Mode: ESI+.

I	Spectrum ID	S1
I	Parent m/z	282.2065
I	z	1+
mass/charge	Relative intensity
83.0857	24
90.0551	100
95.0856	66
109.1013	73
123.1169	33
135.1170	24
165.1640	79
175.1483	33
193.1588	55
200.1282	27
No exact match. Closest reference: FA 14:3 amide of alanine ([M+H]+ 294.2064), shifted by -12.0000 (-C). 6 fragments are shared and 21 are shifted. Formula C16H27NO3, [M+H]+. The scaffold is a hypothesis. tR 9.6 min.
Peak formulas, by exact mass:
200.1282: C10H18NO3+ loss of C6H10
193.1588: C13H21O+ loss of C3H7NO2
175.1483: C13H19+
165.1640: C12H21+
135.1170: C10H15+
123.1169: C9H15+
109.1013: C8H13+
95.0856: C7H11+
90.0551: C3H8NO2+
83.0857: C6H11+

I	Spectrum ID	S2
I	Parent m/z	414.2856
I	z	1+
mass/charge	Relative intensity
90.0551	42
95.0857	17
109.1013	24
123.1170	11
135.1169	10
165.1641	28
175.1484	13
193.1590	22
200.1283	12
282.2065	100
Likely formula C22H39NO6 ([M+H]+, ion C22H40NO6+). Class: Carboxylic acids and derivatives. tR 9.7 min.
Peak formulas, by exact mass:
282.2065: C16H28NO3+
200.1283: C10H18NO3+
193.1590: C13H21O+
175.1484: C13H19+
165.1641: C12H21+
135.1169: C10H15+
123.1170: C9H15+
109.1013: C8H13+
95.0857: C7H11+
90.0551: C3H8NO2+

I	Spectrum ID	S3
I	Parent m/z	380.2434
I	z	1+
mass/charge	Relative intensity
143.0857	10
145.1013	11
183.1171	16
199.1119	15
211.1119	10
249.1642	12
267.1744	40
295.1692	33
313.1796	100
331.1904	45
Likely formula C21H30O5 ([M+NH4]+, ion C21H34NO5+). tR 9.8 min.
Peak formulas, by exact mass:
331.1904: C20H27O4+ loss of CH7NO
313.1796: C20H25O3+ loss of CH9NO2
295.1692: C20H23O2+ loss of CH11NO3
267.1744: C19H23O+
249.1642: C19H21+
199.1119: C14H15O+
183.1171: C14H15+
145.1013: C11H13+
143.0857: C11H11+

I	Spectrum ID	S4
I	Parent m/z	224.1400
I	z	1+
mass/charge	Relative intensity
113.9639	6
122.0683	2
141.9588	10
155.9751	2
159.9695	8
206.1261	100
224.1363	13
No confident match or formula. tR 10.1 min.

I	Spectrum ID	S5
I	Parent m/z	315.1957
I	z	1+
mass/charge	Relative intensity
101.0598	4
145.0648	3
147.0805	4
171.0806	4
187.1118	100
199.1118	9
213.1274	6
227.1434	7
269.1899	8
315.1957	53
C20H26O3, seen as [M+H]+. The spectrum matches 1,4a-dimethyl-9-oxo-7-propan-2-yl-3,4,10,10a-tetrahydro-2H-phenanthrene-1-carboxylic acid, CC(C)c1ccc2c(c1)C(=O)CC1C(C)(C(=O)O)CCCC21C (MSI level 2). tR 10.1 min.
Peak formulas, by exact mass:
315.1957: C20H27O3+ (precursor)
269.1899: C19H25O+ loss of CH2O2
227.1434: C16H19O+ loss of C4H8O2
213.1274: C15H17O+
199.1118: C14H15O+
187.1118: C13H15O+
171.0806: C12H11O+
147.0805: C10H11O+
145.0648: C10H9O+

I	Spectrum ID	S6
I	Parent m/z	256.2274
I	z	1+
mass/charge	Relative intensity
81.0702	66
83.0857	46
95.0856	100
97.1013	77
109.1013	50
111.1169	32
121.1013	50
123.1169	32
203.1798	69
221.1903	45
Composition C15H30NO2+; not identified further. tR 10.1 min.
Peak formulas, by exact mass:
221.1903: C15H25O+ loss of H2O + NH3
203.1798: C15H23+ loss of 2 H2O + NH3
123.1169: C9H15+
121.1013: C9H13+
111.1169: C8H15+
109.1013: C8H13+
97.1013: C7H13+
95.0856: C7H11+
83.0857: C6H11+
81.0702: C6H9+

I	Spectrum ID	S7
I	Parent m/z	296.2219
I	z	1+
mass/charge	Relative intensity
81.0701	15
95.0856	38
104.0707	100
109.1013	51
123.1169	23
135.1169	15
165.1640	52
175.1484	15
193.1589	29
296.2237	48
Composition C17H30NO3+; not identified further. tR 10.2 min.
Peak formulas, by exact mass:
296.2237: C17H30NO3+ (precursor)
193.1589: C13H21O+
175.1484: C13H19+
165.1640: C12H21+
135.1169: C10H15+
123.1169: C9H15+
109.1013: C8H13+
104.0707: C4H10NO2+
95.0856: C7H11+
81.0701: C6H9+

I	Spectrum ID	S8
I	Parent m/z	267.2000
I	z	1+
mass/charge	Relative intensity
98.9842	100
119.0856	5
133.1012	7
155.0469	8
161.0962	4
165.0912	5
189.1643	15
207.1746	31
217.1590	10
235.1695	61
Not annotated. tR 10.2 min.

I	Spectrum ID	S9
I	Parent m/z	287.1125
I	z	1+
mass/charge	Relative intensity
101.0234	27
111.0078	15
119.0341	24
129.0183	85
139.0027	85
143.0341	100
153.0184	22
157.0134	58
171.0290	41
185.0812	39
Composition C13H19O7+; not identified further. Class: Carboxylic acids and derivatives. tR 10.3 min.
Peak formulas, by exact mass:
185.0812: C9H13O4+
171.0290: C7H7O5+
157.0134: C6H5O5+
153.0184: C7H5O4+
143.0341: C6H7O4+
129.0183: C5H5O4+
119.0341: C4H7O4+
111.0078: C5H3O3+
101.0234: C4H5O3+

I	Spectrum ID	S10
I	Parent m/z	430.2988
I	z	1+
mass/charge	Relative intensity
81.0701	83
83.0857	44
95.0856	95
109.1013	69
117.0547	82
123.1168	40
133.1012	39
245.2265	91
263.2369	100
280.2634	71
Level 4: C23H43NO4S | [M+H]+. tR 10.5 min.
Peak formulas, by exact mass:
280.2634: C18H34NO+
263.2369: C18H31O+
245.2265: C18H29+
133.1012: C10H13+
123.1168: C9H15+
117.0547: C5H9O3+
109.1013: C8H13+
95.0856: C7H11+
83.0857: C6H11+
81.0701: C6H9+

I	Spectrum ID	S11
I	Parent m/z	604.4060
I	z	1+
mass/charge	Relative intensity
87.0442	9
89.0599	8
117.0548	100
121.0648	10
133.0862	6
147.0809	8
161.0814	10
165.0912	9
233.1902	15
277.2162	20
Likely formula C31H54O10 ([M+NH4]+, ion C31H58NO10+). tR 10.7 min.
Structure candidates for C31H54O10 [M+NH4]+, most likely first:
COC(=O)COCCOCCOCCOCCOCCOCCOCCOc1ccc(C(C)(C)CC(C)(C)C)cc1 (in silico): 0.17
CCCCCCCCc1ccc(OCCOCCOCCOCCOCCOCCOCCOCC(=O)OC)cc1: 0.10
none of these: 0.73
Peak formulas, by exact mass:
277.2162: C18H29O2+
233.1902: C16H25O+
165.0912: C10H13O2+
161.0814: C7H13O4+
147.0809: C10H11O+
133.0862: C6H13O3+
121.0648: C8H9O+
117.0548: C5H9O3+
89.0599: C4H9O2+
87.0442: C4H7O2+

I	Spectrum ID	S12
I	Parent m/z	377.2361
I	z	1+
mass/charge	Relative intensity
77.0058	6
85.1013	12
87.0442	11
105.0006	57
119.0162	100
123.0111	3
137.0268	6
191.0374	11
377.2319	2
Likely formula C19H36O5S ([M+H]+, ion C19H37O5S+). Class: Carboxylic acids and derivatives. tR 10.8 min.
Peak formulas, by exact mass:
377.2319: C19H37O5S+ (precursor)
191.0374: C7H11O4S+
137.0268: C4H9O3S+
119.0162: C4H7O2S+
105.0006: C3H5O2S+
87.0442: C4H7O2+
85.1013: C6H13+
77.0058: C2H5OS+

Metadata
Source given for the study: environmental samples
MS platform: Q Exactive
Setting: coral reef, Moorea
Extract: solid-phase extraction (PPL)
Material: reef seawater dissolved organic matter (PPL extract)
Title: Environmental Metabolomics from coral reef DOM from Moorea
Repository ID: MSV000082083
